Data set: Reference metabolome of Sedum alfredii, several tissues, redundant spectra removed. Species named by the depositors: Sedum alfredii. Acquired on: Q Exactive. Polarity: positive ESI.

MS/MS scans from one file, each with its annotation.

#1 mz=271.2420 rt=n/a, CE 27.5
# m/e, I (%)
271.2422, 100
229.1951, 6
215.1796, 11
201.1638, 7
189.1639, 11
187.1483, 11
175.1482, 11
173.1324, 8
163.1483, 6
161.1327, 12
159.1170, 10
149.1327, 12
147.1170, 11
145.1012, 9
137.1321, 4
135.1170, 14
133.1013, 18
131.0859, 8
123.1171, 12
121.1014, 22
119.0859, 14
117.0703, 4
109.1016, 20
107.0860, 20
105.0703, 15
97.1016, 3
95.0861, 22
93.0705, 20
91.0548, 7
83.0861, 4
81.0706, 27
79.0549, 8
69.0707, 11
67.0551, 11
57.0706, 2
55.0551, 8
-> Ion formula C20H31+; adduct and structure open. Estimated probability 1.00.
Peaks: 55.0551 C4H7+; 57.0706 C4H9+; 67.0551 C5H7+; 69.0707 C5H9+; 79.0549 C6H7+; 81.0706 C6H9+; 83.0861 C6H11+; 91.0548 C7H7+; 93.0705 C7H9+; 95.0861 C7H11+; 97.1016 C7H13+; 105.0703 C8H9+; 107.0860 C8H11+; 109.1016 C8H13+; 117.0703 C9H9+; 119.0859 C9H11+; 121.1014 C9H13+; 123.1171 C9H15+; 131.0859 C10H11+; 133.1013 C10H13+; 135.1170 C10H15+; 137.1321 C10H17+; 145.1012 C11H13+; 147.1170 C11H15+; 149.1327 C11H17+; 159.1170 C12H15+; 161.1327 C12H17+; 163.1483 C12H19+; 173.1324 C13H17+ (loss of C7H14); 175.1482 C13H19+ (loss of C7H12); 187.1483 C14H19+ (loss of C6H12); 189.1639 C14H21+ (loss of C6H10); 201.1638 C15H21+ (loss of C5H10); 215.1796 C16H23+ (loss of C4H8); 229.1951 C17H25+ (loss of C3H6); 271.2422 precursor

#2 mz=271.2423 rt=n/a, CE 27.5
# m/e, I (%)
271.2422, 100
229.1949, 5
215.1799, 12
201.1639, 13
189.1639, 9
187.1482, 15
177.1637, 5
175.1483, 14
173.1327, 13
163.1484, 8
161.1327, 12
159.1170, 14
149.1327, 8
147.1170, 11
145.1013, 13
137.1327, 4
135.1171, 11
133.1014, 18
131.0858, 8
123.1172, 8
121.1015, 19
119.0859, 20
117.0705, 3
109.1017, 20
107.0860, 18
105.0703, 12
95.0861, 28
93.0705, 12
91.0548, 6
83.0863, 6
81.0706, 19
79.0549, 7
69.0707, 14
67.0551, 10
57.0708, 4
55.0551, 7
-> Ion formula C20H31+; adduct and structure open. Estimated probability 1.00.
Peaks: 55.0551 C4H7+; 57.0708 C4H9+; 67.0551 C5H7+; 69.0707 C5H9+; 79.0549 C6H7+; 81.0706 C6H9+; 83.0863 C6H11+; 91.0548 C7H7+; 93.0705 C7H9+; 95.0861 C7H11+; 105.0703 C8H9+; 107.0860 C8H11+; 109.1017 C8H13+; 117.0705 C9H9+; 119.0859 C9H11+; 121.1015 C9H13+; 123.1172 C9H15+; 131.0858 C10H11+; 133.1014 C10H13+; 135.1171 C10H15+; 137.1327 C10H17+; 145.1013 C11H13+; 147.1170 C11H15+; 149.1327 C11H17+; 159.1170 C12H15+; 161.1327 C12H17+; 163.1484 C12H19+; 173.1327 C13H17+ (loss of C7H14); 175.1483 C13H19+ (loss of C7H12); 177.1637 C13H21+ (loss of C7H10); 187.1482 C14H19+ (loss of C6H12); 189.1639 C14H21+ (loss of C6H10); 201.1639 C15H21+ (loss of C5H10); 215.1799 C16H23+ (loss of C4H8); 229.1949 C17H25+ (loss of C3H6); 271.2422 precursor

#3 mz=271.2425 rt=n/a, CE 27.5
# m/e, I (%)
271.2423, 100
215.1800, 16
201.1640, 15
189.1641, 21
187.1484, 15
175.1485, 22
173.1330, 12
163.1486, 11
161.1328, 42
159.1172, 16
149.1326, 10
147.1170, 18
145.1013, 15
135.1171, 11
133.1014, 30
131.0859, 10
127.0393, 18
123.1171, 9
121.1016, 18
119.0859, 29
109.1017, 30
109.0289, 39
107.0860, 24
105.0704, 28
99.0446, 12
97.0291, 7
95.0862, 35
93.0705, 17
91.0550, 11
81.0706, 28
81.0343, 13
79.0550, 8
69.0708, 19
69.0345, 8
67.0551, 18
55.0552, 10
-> Ion formula C20H31+; adduct and structure open. Estimated probability 1.00.
Peaks: 55.0552 C4H7+; 67.0551 C5H7+; 69.0708 C5H9+; 79.0550 C6H7+; 81.0706 C6H9+; 91.0550 C7H7+; 93.0705 C7H9+; 95.0862 C7H11+; 105.0704 C8H9+; 107.0860 C8H11+; 109.1017 C8H13+; 119.0859 C9H11+; 121.1016 C9H13+; 123.1171 C9H15+; 131.0859 C10H11+; 133.1014 C10H13+; 135.1171 C10H15+; 145.1013 C11H13+; 147.1170 C11H15+; 149.1326 C11H17+; 159.1172 C12H15+; 161.1328 C12H17+; 163.1486 C12H19+; 173.1330 C13H17+ (loss of C7H14); 175.1485 C13H19+ (loss of C7H12); 187.1484 C14H19+ (loss of C6H12); 189.1641 C14H21+ (loss of C6H10); 201.1640 C15H21+ (loss of C5H10); 215.1800 C16H23+ (loss of C4H8); 271.2423 precursor

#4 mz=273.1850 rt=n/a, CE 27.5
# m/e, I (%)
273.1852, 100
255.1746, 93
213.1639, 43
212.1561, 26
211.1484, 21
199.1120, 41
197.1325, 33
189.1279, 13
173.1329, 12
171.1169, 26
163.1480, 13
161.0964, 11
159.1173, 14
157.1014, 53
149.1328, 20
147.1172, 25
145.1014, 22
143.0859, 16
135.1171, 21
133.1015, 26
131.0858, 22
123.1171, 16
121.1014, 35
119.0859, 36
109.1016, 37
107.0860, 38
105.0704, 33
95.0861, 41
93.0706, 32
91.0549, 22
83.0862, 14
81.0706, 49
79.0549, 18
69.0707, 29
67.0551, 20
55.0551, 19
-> Ion formula C18H25O2+; adduct and structure open. Estimated probability 0.99.
Peaks: 55.0551 C4H7+; 67.0551 C5H7+; 69.0707 C5H9+; 79.0549 C6H7+; 81.0706 C6H9+; 83.0862 C6H11+; 91.0549 C7H7+; 93.0706 C7H9+; 95.0861 C7H11+; 105.0704 C8H9+; 107.0860 C8H11+; 109.1016 C8H13+; 119.0859 C9H11+; 121.1014 C9H13+; 123.1171 C9H15+; 131.0858 C10H11+; 133.1015 C10H13+; 135.1171 C10H15+; 143.0859 C11H11+; 145.1014 C11H13+; 147.1172 C11H15+; 149.1328 C11H17+; 157.1014 C12H13+; 159.1173 C12H15+; 161.0964 C11H13O+; 163.1480 C12H19+; 171.1169 C13H15+; 173.1329 C13H17+; 189.1279 C13H17O+ (loss of C5H8O); 197.1325 C15H17+ (loss of C3H8O2); 199.1120 C14H15O+ (loss of C4H10O); 211.1484 C16H19+ (loss of C2H6O2); 212.1561 C16H20+•; 213.1639 C16H21+ (loss of C2H4O2); 255.1746 C18H23O+ (loss of H2O); 273.1852 precursor

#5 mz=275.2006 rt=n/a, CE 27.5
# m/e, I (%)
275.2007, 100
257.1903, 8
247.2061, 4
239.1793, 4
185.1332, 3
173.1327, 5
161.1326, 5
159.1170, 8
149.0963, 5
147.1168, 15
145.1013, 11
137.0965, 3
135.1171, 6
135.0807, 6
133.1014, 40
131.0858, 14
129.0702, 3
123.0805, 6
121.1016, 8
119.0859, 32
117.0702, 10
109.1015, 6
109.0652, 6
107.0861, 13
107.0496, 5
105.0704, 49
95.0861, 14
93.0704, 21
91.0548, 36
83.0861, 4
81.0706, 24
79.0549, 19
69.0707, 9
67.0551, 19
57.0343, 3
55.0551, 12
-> Ion formula C18H27O2+; adduct and structure open. Estimated probability 1.00.
Peaks: 55.0551 C4H7+; 57.0343 C3H5O+; 67.0551 C5H7+; 69.0707 C5H9+; 79.0549 C6H7+; 81.0706 C6H9+; 83.0861 C6H11+; 91.0548 C7H7+; 93.0704 C7H9+; 95.0861 C7H11+; 105.0704 C8H9+; 107.0496 C7H7O+; 107.0861 C8H11+; 109.0652 C7H9O+; 109.1015 C8H13+; 117.0702 C9H9+; 119.0859 C9H11+; 121.1016 C9H13+; 123.0805 C8H11O+; 129.0702 C10H9+; 131.0858 C10H11+; 133.1014 C10H13+; 135.0807 C9H11O+; 135.1171 C10H15+; 137.0965 C9H13O+; 145.1013 C11H13+; 147.1168 C11H15+; 149.0963 C10H13O+; 159.1170 C12H15+; 161.1326 C12H17+; 173.1327 C13H17+; 185.1332 C14H17+ (loss of C4H10O2); 239.1793 C18H23+ (loss of 2 H2O); 247.2061 C17H27O+ (loss of CO); 257.1903 C18H25O+ (loss of H2O); 275.2007 precursor

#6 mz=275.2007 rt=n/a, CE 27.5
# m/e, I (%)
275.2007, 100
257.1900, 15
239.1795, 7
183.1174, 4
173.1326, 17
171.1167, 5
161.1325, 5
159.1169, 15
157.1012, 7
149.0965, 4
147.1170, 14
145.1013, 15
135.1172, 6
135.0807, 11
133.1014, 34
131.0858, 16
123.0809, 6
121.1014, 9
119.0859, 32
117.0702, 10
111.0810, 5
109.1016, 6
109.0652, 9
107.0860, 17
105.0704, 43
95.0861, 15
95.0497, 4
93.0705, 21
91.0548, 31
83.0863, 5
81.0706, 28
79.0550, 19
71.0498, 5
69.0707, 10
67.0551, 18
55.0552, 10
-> Ion formula C18H27O2+; adduct and structure open. Estimated probability 1.00.
Peaks: 55.0552 C4H7+; 67.0551 C5H7+; 69.0707 C5H9+; 71.0498 C4H7O+; 79.0550 C6H7+; 81.0706 C6H9+; 83.0863 C6H11+; 91.0548 C7H7+; 93.0705 C7H9+; 95.0497 C6H7O+; 95.0861 C7H11+; 105.0704 C8H9+; 107.0860 C8H11+; 109.0652 C7H9O+; 109.1016 C8H13+; 111.0810 C7H11O+; 117.0702 C9H9+; 119.0859 C9H11+; 121.1014 C9H13+; 123.0809 C8H11O+; 131.0858 C10H11+; 133.1014 C10H13+; 135.0807 C9H11O+; 135.1172 C10H15+; 145.1013 C11H13+; 147.1170 C11H15+; 149.0965 C10H13O+; 157.1012 C12H13+; 159.1169 C12H15+; 161.1325 C12H17+; 171.1167 C13H15+; 173.1326 C13H17+; 239.1795 C18H23+ (loss of 2 H2O); 257.1900 C18H25O+ (loss of H2O); 275.2007 precursor

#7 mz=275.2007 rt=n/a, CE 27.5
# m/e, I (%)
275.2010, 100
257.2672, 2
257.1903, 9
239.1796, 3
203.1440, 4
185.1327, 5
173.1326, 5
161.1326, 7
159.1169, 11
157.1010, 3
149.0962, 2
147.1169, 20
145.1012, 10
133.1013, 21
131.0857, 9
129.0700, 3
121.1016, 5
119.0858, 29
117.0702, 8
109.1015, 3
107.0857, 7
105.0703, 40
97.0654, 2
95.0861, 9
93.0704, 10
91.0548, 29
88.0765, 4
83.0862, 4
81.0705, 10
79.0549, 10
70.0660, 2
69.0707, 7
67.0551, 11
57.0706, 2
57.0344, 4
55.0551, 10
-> Ion formula C18H27O2+; adduct and structure open. Estimated probability 1.00.
Peaks: 55.0551 C4H7+; 57.0344 C3H5O+; 57.0706 C4H9+; 67.0551 C5H7+; 69.0707 C5H9+; 79.0549 C6H7+; 81.0705 C6H9+; 83.0862 C6H11+; 91.0548 C7H7+; 93.0704 C7H9+; 95.0861 C7H11+; 97.0654 C6H9O+; 105.0703 C8H9+; 107.0857 C8H11+; 109.1015 C8H13+; 117.0702 C9H9+; 119.0858 C9H11+; 121.1016 C9H13+; 129.0700 C10H9+; 131.0857 C10H11+; 133.1013 C10H13+; 145.1012 C11H13+; 147.1169 C11H15+; 149.0962 C10H13O+; 157.1010 C12H13+; 159.1169 C12H15+; 161.1326 C12H17+; 173.1326 C13H17+; 185.1327 C14H17+ (loss of C4H10O2); 203.1440 C14H19O+ (loss of C4H8O); 239.1796 C18H23+ (loss of 2 H2O); 257.1903 C18H25O+ (loss of H2O); 275.2010 precursor

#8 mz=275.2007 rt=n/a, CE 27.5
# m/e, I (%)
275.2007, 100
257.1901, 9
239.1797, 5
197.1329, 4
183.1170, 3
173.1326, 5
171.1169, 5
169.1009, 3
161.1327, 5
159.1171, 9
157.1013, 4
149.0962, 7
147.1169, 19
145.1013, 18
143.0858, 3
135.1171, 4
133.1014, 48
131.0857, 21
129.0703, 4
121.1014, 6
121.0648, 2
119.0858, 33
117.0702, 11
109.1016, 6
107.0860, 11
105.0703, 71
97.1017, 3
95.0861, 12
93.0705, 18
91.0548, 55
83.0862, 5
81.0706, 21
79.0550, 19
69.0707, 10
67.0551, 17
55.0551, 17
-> Ion formula C18H27O2+; adduct and structure open. Class: Fatty Acyls. Estimated probability 1.00.
Peaks: 55.0551 C4H7+; 67.0551 C5H7+; 69.0707 C5H9+; 79.0550 C6H7+; 81.0706 C6H9+; 83.0862 C6H11+; 91.0548 C7H7+; 93.0705 C7H9+; 95.0861 C7H11+; 97.1017 C7H13+; 105.0703 C8H9+; 107.0860 C8H11+; 109.1016 C8H13+; 117.0702 C9H9+; 119.0858 C9H11+; 121.1014 C9H13+; 129.0703 C10H9+; 131.0857 C10H11+; 133.1014 C10H13+; 135.1171 C10H15+; 143.0858 C11H11+; 145.1013 C11H13+; 147.1169 C11H15+; 149.0962 C10H13O+; 157.1013 C12H13+; 159.1171 C12H15+; 161.1327 C12H17+; 171.1169 C13H15+; 173.1326 C13H17+; 197.1329 C15H17+ (loss of C3H10O2); 239.1797 C18H23+ (loss of 2 H2O); 257.1901 C18H25O+ (loss of H2O); 275.2007 precursor

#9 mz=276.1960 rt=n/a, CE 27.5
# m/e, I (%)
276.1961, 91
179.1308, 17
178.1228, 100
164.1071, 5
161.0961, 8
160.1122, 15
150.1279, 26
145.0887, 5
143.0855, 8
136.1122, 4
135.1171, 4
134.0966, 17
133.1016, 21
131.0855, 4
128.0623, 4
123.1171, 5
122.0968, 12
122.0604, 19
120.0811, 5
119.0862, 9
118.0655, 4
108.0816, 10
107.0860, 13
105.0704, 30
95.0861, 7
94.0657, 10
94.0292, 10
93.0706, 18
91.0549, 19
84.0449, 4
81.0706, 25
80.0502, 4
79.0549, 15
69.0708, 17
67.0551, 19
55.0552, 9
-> Ion formula C17H26NO2+; adduct and structure open. Estimated probability 0.97.
Peaks: 55.0552 C4H7+; 67.0551 C5H7+; 69.0708 C5H9+; 79.0549 C6H7+; 81.0706 C6H9+; 84.0449 C4H6NO+; 91.0549 C7H7+; 93.0706 C7H9+; 94.0292 C5H4NO+; 94.0657 C6H8N+; 95.0861 C7H11+; 105.0704 C8H9+; 107.0860 C8H11+; 108.0816 C7H10N+; 118.0655 C8H8N+; 119.0862 C9H11+; 120.0811 C8H10N+; 122.0604 C7H8NO+; 122.0968 C8H12N+; 123.1171 C9H15+; 131.0855 C10H11+; 133.1016 C10H13+; 134.0966 C9H12N+; 135.1171 C10H15+; 143.0855 C11H11+; 150.1279 C10H16N+; 160.1122 C11H14N+; 161.0961 C11H13O+; 164.1071 C10H14NO+; 178.1228 C11H16NO+ (loss of C6H10O); 179.1308 C11H17NO+•; 276.1961 precursor

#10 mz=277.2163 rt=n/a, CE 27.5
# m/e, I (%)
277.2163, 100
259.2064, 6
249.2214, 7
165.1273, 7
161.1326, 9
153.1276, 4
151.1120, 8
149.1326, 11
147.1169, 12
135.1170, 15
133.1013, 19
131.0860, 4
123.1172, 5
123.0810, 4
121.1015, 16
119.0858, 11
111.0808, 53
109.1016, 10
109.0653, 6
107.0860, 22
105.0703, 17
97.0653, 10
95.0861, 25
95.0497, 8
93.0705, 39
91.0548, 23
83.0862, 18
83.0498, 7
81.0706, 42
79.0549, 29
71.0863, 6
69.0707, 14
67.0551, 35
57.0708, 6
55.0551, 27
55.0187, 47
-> Ion formula C18H29O2+; adduct and structure open. Estimated probability 1.00.
Peaks: 55.0187 C3H3O+; 55.0551 C4H7+; 57.0708 C4H9+; 67.0551 C5H7+; 69.0707 C5H9+; 71.0863 C5H11+; 79.0549 C6H7+; 81.0706 C6H9+; 83.0498 C5H7O+; 83.0862 C6H11+; 91.0548 C7H7+; 93.0705 C7H9+; 95.0497 C6H7O+; 95.0861 C7H11+; 97.0653 C6H9O+; 105.0703 C8H9+; 107.0860 C8H11+; 109.0653 C7H9O+; 109.1016 C8H13+; 111.0808 C7H11O+; 119.0858 C9H11+; 121.1015 C9H13+; 123.0810 C8H11O+; 123.1172 C9H15+; 131.0860 C10H11+; 133.1013 C10H13+; 135.1170 C10H15+; 147.1169 C11H15+; 149.1326 C11H17+; 151.1120 C10H15O+; 153.1276 C10H17O+; 161.1326 C12H17+; 165.1273 C11H17O+; 249.2214 C17H29O+ (loss of CO); 259.2064 C18H27O+ (loss of H2O); 277.2163 precursor

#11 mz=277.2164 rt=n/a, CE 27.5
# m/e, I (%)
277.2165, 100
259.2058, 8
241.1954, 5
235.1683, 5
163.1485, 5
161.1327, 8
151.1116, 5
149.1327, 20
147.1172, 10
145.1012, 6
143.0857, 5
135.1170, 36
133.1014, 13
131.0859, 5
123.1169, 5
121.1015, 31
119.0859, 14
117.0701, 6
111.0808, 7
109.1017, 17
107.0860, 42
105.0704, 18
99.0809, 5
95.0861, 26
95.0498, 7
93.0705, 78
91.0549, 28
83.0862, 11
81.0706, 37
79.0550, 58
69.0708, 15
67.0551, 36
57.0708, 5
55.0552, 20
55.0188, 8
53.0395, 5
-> Ion formula C18H29O2+; adduct and structure open. Estimated probability 1.00.
Peaks: 53.0395 C4H5+; 55.0188 C3H3O+; 55.0552 C4H7+; 57.0708 C4H9+; 67.0551 C5H7+; 69.0708 C5H9+; 79.0550 C6H7+; 81.0706 C6H9+; 83.0862 C6H11+; 91.0549 C7H7+; 93.0705 C7H9+; 95.0498 C6H7O+; 95.0861 C7H11+; 99.0809 C6H11O+; 105.0704 C8H9+; 107.0860 C8H11+; 109.1017 C8H13+; 111.0808 C7H11O+; 117.0701 C9H9+; 119.0859 C9H11+; 121.1015 C9H13+; 123.1169 C9H15+; 131.0859 C10H11+; 133.1014 C10H13+; 135.1170 C10H15+; 143.0857 C11H11+; 145.1012 C11H13+; 147.1172 C11H15+; 149.1327 C11H17+; 151.1116 C10H15O+; 161.1327 C12H17+; 163.1485 C12H19+; 241.1954 C18H25+ (loss of 2 H2O); 259.2058 C18H27O+ (loss of H2O); 277.2165 precursor

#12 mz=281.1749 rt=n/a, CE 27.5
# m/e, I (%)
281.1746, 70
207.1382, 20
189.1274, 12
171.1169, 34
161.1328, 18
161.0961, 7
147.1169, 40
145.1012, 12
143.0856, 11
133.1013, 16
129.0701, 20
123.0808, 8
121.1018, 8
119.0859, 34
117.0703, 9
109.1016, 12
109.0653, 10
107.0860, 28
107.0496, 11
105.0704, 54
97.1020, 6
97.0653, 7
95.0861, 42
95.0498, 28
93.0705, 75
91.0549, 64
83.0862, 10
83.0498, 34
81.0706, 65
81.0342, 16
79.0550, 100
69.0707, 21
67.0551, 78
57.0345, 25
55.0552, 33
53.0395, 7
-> Ion formula C16H25O4+; adduct and structure open. Estimated probability 1.00.
Peaks: 53.0395 C4H5+; 55.0552 C4H7+; 57.0345 C3H5O+; 67.0551 C5H7+; 69.0707 C5H9+; 79.0550 C6H7+; 81.0342 C5H5O+; 81.0706 C6H9+; 83.0498 C5H7O+; 83.0862 C6H11+; 91.0549 C7H7+; 93.0705 C7H9+; 95.0498 C6H7O+; 95.0861 C7H11+; 97.0653 C6H9O+; 97.1020 C7H13+; 105.0704 C8H9+; 107.0496 C7H7O+; 107.0860 C8H11+; 109.0653 C7H9O+; 109.1016 C8H13+; 117.0703 C9H9+; 119.0859 C9H11+; 121.1018 C9H13+; 123.0808 C8H11O+; 129.0701 C10H9+; 133.1013 C10H13+; 143.0856 C11H11+; 145.1012 C11H13+; 147.1169 C11H15+; 161.0961 C11H13O+; 161.1328 C12H17+; 171.1169 C13H15+; 189.1274 C13H17O+ (loss of C3H8O3); 207.1382 C13H19O2+ (loss of C3H6O2); 281.1746 precursor

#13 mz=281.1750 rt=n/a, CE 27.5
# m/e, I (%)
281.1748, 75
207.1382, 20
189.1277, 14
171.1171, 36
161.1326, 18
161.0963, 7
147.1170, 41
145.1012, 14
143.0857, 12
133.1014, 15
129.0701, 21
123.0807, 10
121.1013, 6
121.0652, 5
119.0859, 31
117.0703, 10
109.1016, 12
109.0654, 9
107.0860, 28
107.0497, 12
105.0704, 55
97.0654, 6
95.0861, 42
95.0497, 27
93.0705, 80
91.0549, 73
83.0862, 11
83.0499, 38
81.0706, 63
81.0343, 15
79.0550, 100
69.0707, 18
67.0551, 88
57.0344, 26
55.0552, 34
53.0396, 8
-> Ion formula C16H25O4+; adduct and structure open. Estimated probability 1.00.
Peaks: 53.0396 C4H5+; 55.0552 C4H7+; 57.0344 C3H5O+; 67.0551 C5H7+; 69.0707 C5H9+; 79.0550 C6H7+; 81.0343 C5H5O+; 81.0706 C6H9+; 83.0499 C5H7O+; 83.0862 C6H11+; 91.0549 C7H7+; 93.0705 C7H9+; 95.0497 C6H7O+; 95.0861 C7H11+; 97.0654 C6H9O+; 105.0704 C8H9+; 107.0497 C7H7O+; 107.0860 C8H11+; 109.0654 C7H9O+; 109.1016 C8H13+; 117.0703 C9H9+; 119.0859 C9H11+; 121.0652 C8H9O+; 121.1013 C9H13+; 123.0807 C8H11O+; 129.0701 C10H9+; 133.1014 C10H13+; 143.0857 C11H11+; 145.1012 C11H13+; 147.1170 C11H15+; 161.0963 C11H13O+; 161.1326 C12H17+; 171.1171 C13H15+; 189.1277 C13H17O+ (loss of C3H8O3); 207.1382 C13H19O2+ (loss of C3H6O2); 281.1748 precursor

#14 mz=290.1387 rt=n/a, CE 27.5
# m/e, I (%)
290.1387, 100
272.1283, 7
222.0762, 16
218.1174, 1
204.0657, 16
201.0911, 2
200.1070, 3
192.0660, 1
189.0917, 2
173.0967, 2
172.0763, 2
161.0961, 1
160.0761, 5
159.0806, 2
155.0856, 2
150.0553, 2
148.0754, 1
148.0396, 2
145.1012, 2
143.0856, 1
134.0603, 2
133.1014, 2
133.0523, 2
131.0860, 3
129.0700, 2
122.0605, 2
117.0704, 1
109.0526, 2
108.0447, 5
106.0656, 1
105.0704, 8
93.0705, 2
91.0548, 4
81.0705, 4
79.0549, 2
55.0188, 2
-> Ion formula C16H20NO4+; adduct and structure open. Estimated probability 1.00.
Peaks: 55.0188 C3H3O+; 79.0549 C6H7+; 81.0705 C6H9+; 91.0548 C7H7+; 93.0705 C7H9+; 105.0704 C8H9+; 106.0656 C7H8N+; 108.0447 C6H6NO+; 109.0526 C6H7NO+•; 117.0704 C9H9+; 122.0605 C7H8NO+; 129.0700 C10H9+; 131.0860 C10H11+; 133.0523 C8H7NO+•; 133.1014 C10H13+; 134.0603 C8H8NO+; 143.0856 C11H11+; 145.1012 C11H13+; 148.0396 C8H6NO2+; 148.0754 C9H10NO+; 150.0553 C8H8NO2+; 155.0856 C12H11+; 159.0806 C11H11O+; 160.0761 C10H10NO+; 161.0961 C11H13O+; 172.0763 C11H10NO+; 173.0967 C12H13O+; 189.0917 C12H13O2+; 192.0660 C10H10NO3+ (loss of C6H10O); 200.1070 C13H14NO+ (loss of C3H6O3); 201.0911 C13H13O2+ (loss of C3H7NO2); 204.0657 C11H10NO3+ (loss of C5H10O); 218.1174 C13H16NO2+ (loss of C3H4O2); 222.0762 C11H12NO4+ (loss of C5H8); 272.1283 C16H18NO3+ (loss of H2O); 290.1387 precursor

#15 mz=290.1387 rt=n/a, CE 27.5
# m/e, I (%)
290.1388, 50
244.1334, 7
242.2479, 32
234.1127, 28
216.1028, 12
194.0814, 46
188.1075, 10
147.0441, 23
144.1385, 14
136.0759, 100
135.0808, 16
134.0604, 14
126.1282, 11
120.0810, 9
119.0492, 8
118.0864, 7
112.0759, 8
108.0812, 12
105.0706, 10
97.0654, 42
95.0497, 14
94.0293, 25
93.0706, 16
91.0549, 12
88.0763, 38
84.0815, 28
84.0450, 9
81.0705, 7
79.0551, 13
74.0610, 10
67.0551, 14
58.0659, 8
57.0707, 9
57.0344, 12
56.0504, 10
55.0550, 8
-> Ion C16H20NO4+, likely [M+H]+ of C16H19NO4; structure open. Estimated probability 0.84.
Peaks: 55.0550 C4H7+; 56.0504 C3H6N+; 57.0344 C3H5O+; 57.0707 C4H9+; 58.0659 C3H8N+; 67.0551 C5H7+; 74.0610 C3H8NO+; 79.0551 C6H7+; 81.0705 C6H9+; 84.0450 C4H6NO+; 84.0815 C5H10N+; 88.0763 C4H10NO+; 91.0549 C7H7+; 93.0706 C7H9+; 94.0293 C5H4NO+; 95.0497 C6H7O+; 97.0654 C6H9O+; 105.0706 C8H9+; 108.0812 C7H10N+; 112.0759 C6H10NO+; 118.0864 C5H12NO2+; 119.0492 C8H7O+; 120.0810 C8H10N+; 126.1282 C8H16N+; 134.0604 C8H8NO+; 135.0808 C9H11O+; 136.0759 C8H10NO+; 147.0441 C9H7O2+; 188.1075 C12H14NO+; 194.0814 C10H12NO3+ (loss of C6H8O); 216.1028 C13H14NO2+ (loss of C3H6O2); 234.1127 C13H16NO3+ (loss of C3H4O); 244.1334 C15H18NO2+ (loss of CH2O2); 290.1388 precursor
Possible structures for C16H19NO4 [M+H]+ (probability): 2-(hept-6-ynoylamino)-3-(4-hydroxyphenyl)propanoic acid, C#CCCCCC(=O)NC(Cc1ccc(O)cc1)C(=O)O 38%; O=C(NC(Cc1ccc(O)cc1)C(=O)O)C1CC=CCC1 5%; not listed 57%

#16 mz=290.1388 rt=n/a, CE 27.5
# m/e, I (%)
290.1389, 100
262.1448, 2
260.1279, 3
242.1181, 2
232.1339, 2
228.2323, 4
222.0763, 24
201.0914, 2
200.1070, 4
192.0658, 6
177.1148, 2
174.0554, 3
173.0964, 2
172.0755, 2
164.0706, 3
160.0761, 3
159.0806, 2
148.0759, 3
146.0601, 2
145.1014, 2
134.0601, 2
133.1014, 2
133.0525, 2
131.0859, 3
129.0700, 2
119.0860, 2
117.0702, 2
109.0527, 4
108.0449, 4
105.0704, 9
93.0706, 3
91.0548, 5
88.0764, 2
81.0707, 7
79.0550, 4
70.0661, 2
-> Ion formula C16H20NO4+; adduct and structure open. Estimated probability 1.00.
Peaks: 70.0661 C4H8N+; 79.0550 C6H7+; 81.0707 C6H9+; 88.0764 C4H10NO+; 91.0548 C7H7+; 93.0706 C7H9+; 105.0704 C8H9+; 108.0449 C6H6NO+; 109.0527 C6H7NO+•; 117.0702 C9H9+; 119.0860 C9H11+; 129.0700 C10H9+; 131.0859 C10H11+; 133.1014 C10H13+; 134.0601 C8H8NO+; 145.1014 C11H13+; 146.0601 C9H8NO+; 148.0759 C9H10NO+; 159.0806 C11H11O+; 160.0761 C10H10NO+; 164.0706 C9H10NO2+; 172.0755 C11H10NO+; 173.0964 C12H13O+; 174.0554 C10H8NO2+; 192.0658 C10H10NO3+ (loss of C6H10O); 200.1070 C13H14NO+ (loss of C3H6O3); 201.0914 C13H13O2+ (loss of C3H7NO2); 222.0763 C11H12NO4+ (loss of C5H8); 232.1339 C14H18NO2+ (loss of C2H2O2); 242.1181 C15H16NO2+ (loss of CH4O2); 262.1448 C15H20NO3+ (loss of CO); 290.1389 precursor

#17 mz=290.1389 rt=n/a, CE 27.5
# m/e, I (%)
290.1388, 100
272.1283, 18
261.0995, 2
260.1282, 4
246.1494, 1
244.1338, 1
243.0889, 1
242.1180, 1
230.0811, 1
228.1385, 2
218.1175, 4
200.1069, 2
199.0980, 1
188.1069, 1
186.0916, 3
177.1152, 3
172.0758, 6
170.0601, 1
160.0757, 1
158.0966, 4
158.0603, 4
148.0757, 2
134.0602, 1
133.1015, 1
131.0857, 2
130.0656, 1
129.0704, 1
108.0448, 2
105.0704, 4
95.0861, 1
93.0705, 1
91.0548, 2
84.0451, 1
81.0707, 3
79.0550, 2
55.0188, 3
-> Ion C16H20NO4+, likely [M+H]+ of C16H19NO4; structure open. Estimated probability 0.84.
Peaks: 55.0188 C3H3O+; 79.0550 C6H7+; 81.0707 C6H9+; 84.0451 C4H6NO+; 91.0548 C7H7+; 93.0705 C7H9+; 95.0861 C7H11+; 105.0704 C8H9+; 108.0448 C6H6NO+; 129.0704 C10H9+; 130.0656 C9H8N+; 131.0857 C10H11+; 133.1015 C10H13+; 134.0602 C8H8NO+; 148.0757 C9H10NO+; 158.0603 C10H8NO+; 158.0966 C11H12N+; 160.0757 C10H10NO+; 170.0601 C11H8NO+; 172.0758 C11H10NO+; 177.1152 C11H15NO+•; 186.0916 C12H12NO+; 188.1069 C12H14NO+; 199.0980 C10H15O4+ (loss of C6H5N); 200.1069 C13H14NO+ (loss of C3H6O3); 218.1175 C13H16NO2+ (loss of C3H4O2); 228.1385 C15H18NO+ (loss of CH2O3); 230.0811 C13H12NO3+ (loss of C3H8O); 242.1180 C15H16NO2+ (loss of CH4O2); 244.1338 C15H18NO2+ (loss of CH2O2); 246.1494 C15H20NO2+ (loss of CO2); 260.1282 C15H18NO3+ (loss of CH2O); 261.0995 C14H15NO4+•; 272.1283 C16H18NO3+ (loss of H2O); 290.1388 precursor

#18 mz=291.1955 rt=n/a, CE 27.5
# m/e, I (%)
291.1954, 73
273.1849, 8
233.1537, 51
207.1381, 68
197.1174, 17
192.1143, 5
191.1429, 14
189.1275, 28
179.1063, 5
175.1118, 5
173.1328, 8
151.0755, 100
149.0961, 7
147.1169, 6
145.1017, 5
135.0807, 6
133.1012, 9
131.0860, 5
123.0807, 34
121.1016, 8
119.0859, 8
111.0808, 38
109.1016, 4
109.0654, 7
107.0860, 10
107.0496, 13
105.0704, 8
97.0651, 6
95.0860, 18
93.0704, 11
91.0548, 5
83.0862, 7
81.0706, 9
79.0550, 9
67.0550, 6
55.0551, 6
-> Ion formula C18H27O3+; adduct and structure open. Estimated probability 0.99.
Peaks: 55.0551 C4H7+; 67.0550 C5H7+; 79.0550 C6H7+; 81.0706 C6H9+; 83.0862 C6H11+; 91.0548 C7H7+; 93.0704 C7H9+; 95.0860 C7H11+; 97.0651 C6H9O+; 105.0704 C8H9+; 107.0496 C7H7O+; 107.0860 C8H11+; 109.0654 C7H9O+; 109.1016 C8H13+; 111.0808 C7H11O+; 119.0859 C9H11+; 121.1016 C9H13+; 123.0807 C8H11O+; 131.0860 C10H11+; 133.1012 C10H13+; 135.0807 C9H11O+; 145.1017 C11H13+; 147.1169 C11H15+; 149.0961 C10H13O+; 151.0755 C9H11O2+; 173.1328 C13H17+; 175.1118 C12H15O+; 179.1063 C11H15O2+; 189.1275 C13H17O+; 191.1429 C13H19O+; 197.1174 C11H17O3+ (loss of C7H10); 207.1381 C13H19O2+ (loss of C5H8O); 233.1537 C15H21O2+ (loss of C3H6O); 273.1849 C18H25O2+ (loss of H2O); 291.1954 precursor
